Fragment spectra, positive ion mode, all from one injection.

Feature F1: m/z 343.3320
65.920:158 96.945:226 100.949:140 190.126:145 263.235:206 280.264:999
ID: Composition C20H43N2O2+; not identified further. Estimated probability 0.96.
Annotated peaks: 280.264: C18H34NO+ loss of C2H9NO

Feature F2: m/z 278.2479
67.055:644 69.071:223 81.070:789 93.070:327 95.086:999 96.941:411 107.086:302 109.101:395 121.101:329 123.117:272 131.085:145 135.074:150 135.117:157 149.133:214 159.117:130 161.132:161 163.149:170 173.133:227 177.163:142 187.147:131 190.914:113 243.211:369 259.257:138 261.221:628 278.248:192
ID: Composition C18H32NO+; not identified further. Estimated probability 0.98.
Annotated peaks: 67.055: C5H7+; 69.071: C5H9+; 81.070: C6H9+ loss of C12H23NO; 93.070: C7H9+ loss of C11H23NO; 95.086: C7H11+ loss of C11H21NO; 107.086: C8H11+ loss of C10H21NO; 109.101: C8H13+ loss of C10H19NO; 121.101: C9H13+ loss of C9H19NO; 123.117: C9H15+ loss of C9H17NO; 131.085: C10H11+ loss of C8H21NO; 135.117: C10H15+ loss of C8H17NO; 149.133: C11H17+ loss of C7H15NO; 161.132: C12H17+ loss of C6H15NO; 163.149: C12H19+ loss of C6H13NO; 177.163: C13H21+ loss of C5H11NO; 243.211: C18H27+ loss of H2O + NH3; 261.221: C18H29O+ loss of NH3; 278.248: C18H32NO+ precursor

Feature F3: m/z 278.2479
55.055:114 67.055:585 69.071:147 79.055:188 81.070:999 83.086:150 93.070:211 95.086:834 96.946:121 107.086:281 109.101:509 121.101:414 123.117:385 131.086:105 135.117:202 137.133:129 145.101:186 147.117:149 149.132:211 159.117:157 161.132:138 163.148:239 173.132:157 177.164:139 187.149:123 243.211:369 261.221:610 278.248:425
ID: Composition C18H32NO+; not identified further. Estimated probability 0.98.
Annotated peaks: 55.055: C4H7+; 67.055: C5H7+; 69.071: C5H9+; 79.055: C6H7+ loss of C12H25NO; 81.070: C6H9+ loss of C12H23NO; 83.086: C6H11+ loss of C12H21NO; 93.070: C7H9+ loss of C11H23NO; 95.086: C7H11+ loss of C11H21NO; 107.086: C8H11+ loss of C10H21NO; 109.101: C8H13+ loss of C10H19NO; 121.101: C9H13+ loss of C9H19NO; 123.117: C9H15+ loss of C9H17NO; 131.086: C10H11+ loss of C8H21NO; 135.117: C10H15+ loss of C8H17NO; 137.133: C10H17+ loss of C8H15NO; 145.101: C11H13+ loss of C7H19NO; 147.117: C11H15+ loss of C7H17NO; 149.132: C11H17+ loss of C7H15NO; 161.132: C12H17+ loss of C6H15NO; 163.148: C12H19+ loss of C6H13NO; 177.164: C13H21+ loss of C5H11NO; 243.211: C18H27+ loss of H2O + NH3; 261.221: C18H29O+ loss of NH3; 278.248: C18H32NO+ precursor

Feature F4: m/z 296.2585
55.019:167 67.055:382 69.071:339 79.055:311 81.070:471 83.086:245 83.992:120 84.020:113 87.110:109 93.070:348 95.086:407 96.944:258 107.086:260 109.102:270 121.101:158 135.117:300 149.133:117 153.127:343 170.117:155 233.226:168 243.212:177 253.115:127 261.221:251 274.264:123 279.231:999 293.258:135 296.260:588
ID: Composition C18H34NO2+; not identified further. Estimated probability 0.98.
Annotated peaks: 55.019: C3H3O+; 67.055: C5H7+; 69.071: C5H9+; 79.055: C6H7+; 81.070: C6H9+; 83.086: C6H11+; 93.070: C7H9+; 95.086: C7H11+; 107.086: C8H11+ loss of C10H23NO2; 109.102: C8H13+ loss of C10H21NO2; 121.101: C9H13+ loss of C9H21NO2; 135.117: C10H15+ loss of C8H19NO2; 149.133: C11H17+ loss of C7H17NO2; 153.127: C10H17O+ loss of C8H17NO; 170.117: C9H16NO2+ loss of C9H18; 261.221: C18H29O+ loss of H2O + NH3; 279.231: C18H31O2+ loss of NH3; 296.260: C18H34NO2+ precursor

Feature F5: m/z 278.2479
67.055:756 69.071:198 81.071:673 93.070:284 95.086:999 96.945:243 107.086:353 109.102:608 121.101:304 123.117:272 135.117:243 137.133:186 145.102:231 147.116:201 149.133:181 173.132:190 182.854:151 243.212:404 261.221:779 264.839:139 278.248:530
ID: Composition C18H32NO+; not identified further. Estimated probability 0.96.
Annotated peaks: 67.055: C5H7+; 69.071: C5H9+; 81.071: C6H9+ loss of C12H23NO; 93.070: C7H9+ loss of C11H23NO; 95.086: C7H11+ loss of C11H21NO; 107.086: C8H11+ loss of C10H21NO; 109.102: C8H13+ loss of C10H19NO; 121.101: C9H13+ loss of C9H19NO; 123.117: C9H15+ loss of C9H17NO; 135.117: C10H15+ loss of C8H17NO; 137.133: C10H17+ loss of C8H15NO; 145.102: C11H13+ loss of C7H19NO; 147.116: C11H15+ loss of C7H17NO; 149.133: C11H17+ loss of C7H15NO; 243.212: C18H27+ loss of H2O + NH3; 278.248: C18H32NO+ precursor

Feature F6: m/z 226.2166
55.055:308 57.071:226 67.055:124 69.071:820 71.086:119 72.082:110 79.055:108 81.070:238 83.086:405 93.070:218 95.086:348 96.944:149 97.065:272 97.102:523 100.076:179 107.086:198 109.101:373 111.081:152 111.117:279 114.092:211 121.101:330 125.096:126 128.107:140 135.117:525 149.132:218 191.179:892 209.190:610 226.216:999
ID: Composition C14H28NO+; not identified further. Estimated probability 1.00.
Annotated peaks: 55.055: C4H7+ loss of C10H21NO; 57.071: C4H9+ loss of C10H19NO; 67.055: C5H7+ loss of C9H21NO; 69.071: C5H9+ loss of C9H19NO; 71.086: C5H11+ loss of C9H17NO; 72.082: C4H10N+ loss of C10H18O; 79.055: C6H7+ loss of C8H21NO; 81.070: C6H9+ loss of C8H19NO; 83.086: C6H11+ loss of C8H17NO; 93.070: C7H9+ loss of C7H19NO; 95.086: C7H11+ loss of C7H17NO; 97.065: C6H9O+ loss of C8H19N; 97.102: C7H13+ loss of C7H15NO; 100.076: C5H10NO+ loss of C9H18; 107.086: C8H11+ loss of C6H17NO; 109.101: C8H13+ loss of C6H15NO; 111.081: C7H11O+ loss of C7H17N; 111.117: C8H15+ loss of C6H13NO; 114.092: C6H12NO+ loss of C8H16; 121.101: C9H13+ loss of C5H15NO; 125.096: C8H13O+ loss of C6H15N; 128.107: C7H14NO+ loss of C7H14; 149.132: C11H17+ loss of C3H11NO; 191.179: C14H23+ loss of H2O + NH3; 209.190: C14H25O+ loss of NH3; 226.216: C14H28NO+ precursor

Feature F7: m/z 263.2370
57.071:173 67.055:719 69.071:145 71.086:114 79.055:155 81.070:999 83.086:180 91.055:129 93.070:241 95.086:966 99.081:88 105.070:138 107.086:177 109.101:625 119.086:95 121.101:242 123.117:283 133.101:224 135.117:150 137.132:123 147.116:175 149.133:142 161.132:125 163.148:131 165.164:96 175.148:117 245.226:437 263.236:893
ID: Composition C18H31O+; not identified further. Class: Fatty Acyls. Estimated probability 1.00.
Annotated peaks: 57.071: C4H9+; 67.055: C5H7+ loss of C13H24O; 69.071: C5H9+ loss of C13H22O; 71.086: C5H11+ loss of C13H20O; 79.055: C6H7+ loss of C12H24O; 81.070: C6H9+ loss of C12H22O; 83.086: C6H11+ loss of C12H20O; 91.055: C7H7+ loss of C11H24O; 93.070: C7H9+ loss of C11H22O; 95.086: C7H11+ loss of C11H20O; 99.081: C6H11O+ loss of C12H20; 105.070: C8H9+ loss of C10H22O; 107.086: C8H11+ loss of C10H20O; 109.101: C8H13+ loss of C10H18O; 119.086: C9H11+ loss of C9H20O; 121.101: C9H13+ loss of C9H18O; 123.117: C9H15+ loss of C9H16O; 133.101: C10H13+ loss of C8H18O; 135.117: C10H15+ loss of C8H16O; 137.132: C10H17+ loss of C8H14O; 147.116: C11H15+ loss of C7H16O; 149.133: C11H17+ loss of C7H14O; 161.132: C12H17+ loss of C6H14O; 163.148: C12H19+ loss of C6H12O; 165.164: C12H21+ loss of C6H10O; 175.148: C13H19+ loss of C5H12O; 245.226: C18H29+ loss of H2O; 263.236: C18H31O+ precursor

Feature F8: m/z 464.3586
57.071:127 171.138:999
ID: C24H46O7, seen as [M+NH4]+; assigned to Tetraethylene glycol di(2-ethylhexanoate), CCCCC(CC)C(=O)OCCOCCOCCOCCOC(=O)C(CC)CCCC. Estimated probability 0.91.
Annotated peaks: 57.071: C4H9+; 171.138: C10H19O2+
Possible structures for C24H46O7 [M+NH4]+ (probability): 91% Tetraethylene glycol di(2-ethylhexanoate), CCCCC(CC)C(=O)OCCOCCOCCOCCOC(=O)C(CC)CCCC; 9% none of these

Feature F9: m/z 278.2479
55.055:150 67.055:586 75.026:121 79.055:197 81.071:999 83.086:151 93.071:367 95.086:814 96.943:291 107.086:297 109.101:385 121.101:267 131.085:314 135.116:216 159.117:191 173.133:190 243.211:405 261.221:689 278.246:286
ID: Composition C18H32NO+; not identified further. Estimated probability 0.98.
Annotated peaks: 55.055: C4H7+; 67.055: C5H7+; 79.055: C6H7+ loss of C12H25NO; 81.071: C6H9+ loss of C12H23NO; 83.086: C6H11+ loss of C12H21NO; 93.071: C7H9+ loss of C11H23NO; 95.086: C7H11+ loss of C11H21NO; 107.086: C8H11+ loss of C10H21NO; 109.101: C8H13+ loss of C10H19NO; 121.101: C9H13+ loss of C9H19NO; 131.085: C10H11+ loss of C8H21NO; 135.116: C10H15+ loss of C8H17NO; 243.211: C18H27+ loss of H2O + NH3; 261.221: C18H29O+ loss of NH3; 278.246: C18H32NO+ precursor

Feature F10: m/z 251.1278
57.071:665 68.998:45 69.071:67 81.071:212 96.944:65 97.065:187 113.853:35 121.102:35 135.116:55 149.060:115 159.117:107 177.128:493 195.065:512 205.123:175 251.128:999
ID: Ion C14H19O4+, likely [M+H]+ of C14H18O4; structure open. Estimated probability 0.92.
Annotated peaks: 57.071: C4H9+ loss of C10H10O4; 68.998: C3HO2+ loss of C11H18O2; 69.071: C5H9+ loss of C9H10O4; 81.071: C6H9+ loss of C8H10O4; 97.065: C6H9O+ loss of C8H10O3; 121.102: C9H13+ loss of C5H6O4; 135.116: C10H15+ loss of C4H4O4; 149.060: C9H9O2+ loss of C5H10O2; 159.117: C12H15+ loss of C2H4O4; 177.128: C12H17O+ loss of C2H2O3; 195.065: C10H11O4+ loss of C4H8; 205.123: C13H17O2+ loss of CH2O2; 251.128: C14H19O4+ precursor
Possible structures for C14H18O4 [M+H]+ (probability): 6% C=CC1(C)COC(=O)C12OC(C(C)CC)=CC2=O; 5% 1,4-ditert-butylfuro[3,4-c]furan-3,6-dione, CC(C)(C)C1=C2C(=O)OC(C(C)(C)C)=C2C(=O)O1; 4% 3,6-ditert-butylfuro[3,2-b]furan-2,5-dione, CC(C)(C)C1=C2OC(=O)C(C(C)(C)C)=C2OC1=O; 85% none of these

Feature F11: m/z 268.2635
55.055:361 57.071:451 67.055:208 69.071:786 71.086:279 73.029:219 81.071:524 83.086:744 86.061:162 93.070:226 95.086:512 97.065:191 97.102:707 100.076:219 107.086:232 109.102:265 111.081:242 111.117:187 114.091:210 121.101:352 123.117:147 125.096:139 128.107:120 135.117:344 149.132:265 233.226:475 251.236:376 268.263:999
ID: Composition C17H34NO+; not identified further. Class: Fatty Acyls. Estimated probability 1.00.
Annotated peaks: 55.055: C4H7+; 57.071: C4H9+; 67.055: C5H7+; 69.071: C5H9+ loss of C12H25NO; 71.086: C5H11+ loss of C12H23NO; 81.071: C6H9+ loss of C11H25NO; 83.086: C6H11+ loss of C11H23NO; 86.061: C4H8NO+ loss of C13H26; 93.070: C7H9+ loss of C10H25NO; 95.086: C7H11+ loss of C10H23NO; 97.065: C6H9O+ loss of C11H25N; 97.102: C7H13+ loss of C10H21NO; 100.076: C5H10NO+ loss of C12H24; 107.086: C8H11+ loss of C9H23NO; 109.102: C8H13+ loss of C9H21NO; 111.081: C7H11O+ loss of C10H23N; 111.117: C8H15+ loss of C9H19NO; 114.091: C6H12NO+ loss of C11H22; 121.101: C9H13+ loss of C8H21NO; 123.117: C9H15+ loss of C8H19NO; 125.096: C8H13O+ loss of C9H21N; 128.107: C7H14NO+ loss of C10H20; 135.117: C10H15+ loss of C7H19NO; 233.226: C17H29+ loss of H2O + NH3; 251.236: C17H31O+ loss of NH3; 268.263: C17H34NO+ precursor

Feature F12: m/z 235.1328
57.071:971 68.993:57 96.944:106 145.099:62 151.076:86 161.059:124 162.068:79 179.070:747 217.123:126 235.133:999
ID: Ion C14H19O3+, likely [M+H]+ of C14H18O3; structure open. Estimated probability 0.93.
Annotated peaks: 57.071: C4H9+ loss of C10H10O3; 151.076: C9H11O2+ loss of C5H8O; 179.070: C10H11O3+ loss of C4H8; 217.123: C14H17O2+ loss of H2O; 235.133: C14H19O3+ precursor
Possible structures for C14H18O3 [M+H]+ (probability): 9% 7-tert-butyl-5,8-dihydroxy-3,4-dihydro-2H-naphthalen-1-one, CC(C)(C)c1cc(O)c2c(c1O)C(=O)CCC2; 4% 1-(3-acetyl-5-tert-butyl-2-hydroxyphenyl)ethanone, CC(=O)c1cc(C(C)(C)C)cc(C(C)=O)c1O; 4% CC(C)(C)c1cc(C(=O)O)c(O)c2c1CCC2; 83% none of these

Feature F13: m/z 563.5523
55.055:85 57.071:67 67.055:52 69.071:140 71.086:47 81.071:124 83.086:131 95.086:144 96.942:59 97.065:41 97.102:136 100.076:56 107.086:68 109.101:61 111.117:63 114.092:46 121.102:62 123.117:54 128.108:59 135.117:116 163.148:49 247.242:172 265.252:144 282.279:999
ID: Composition C36H71N2O2+; not identified further. Class: Fatty Acyls. Estimated probability 1.00.
Annotated peaks: 55.055: C4H7+; 57.071: C4H9+; 67.055: C5H7+; 69.071: C5H9+; 71.086: C5H11+; 81.071: C6H9+; 83.086: C6H11+; 95.086: C7H11+; 97.065: C6H9O+; 97.102: C7H13+; 100.076: C5H10NO+; 107.086: C8H11+; 109.101: C8H13+; 111.117: C8H15+; 114.092: C6H12NO+; 121.102: C9H13+; 123.117: C9H15+; 128.108: C7H14NO+; 135.117: C10H15+; 163.148: C12H19+; 247.242: C18H31+; 265.252: C18H33O+; 282.279: C18H36NO+

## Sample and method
Run details: a blank or control run
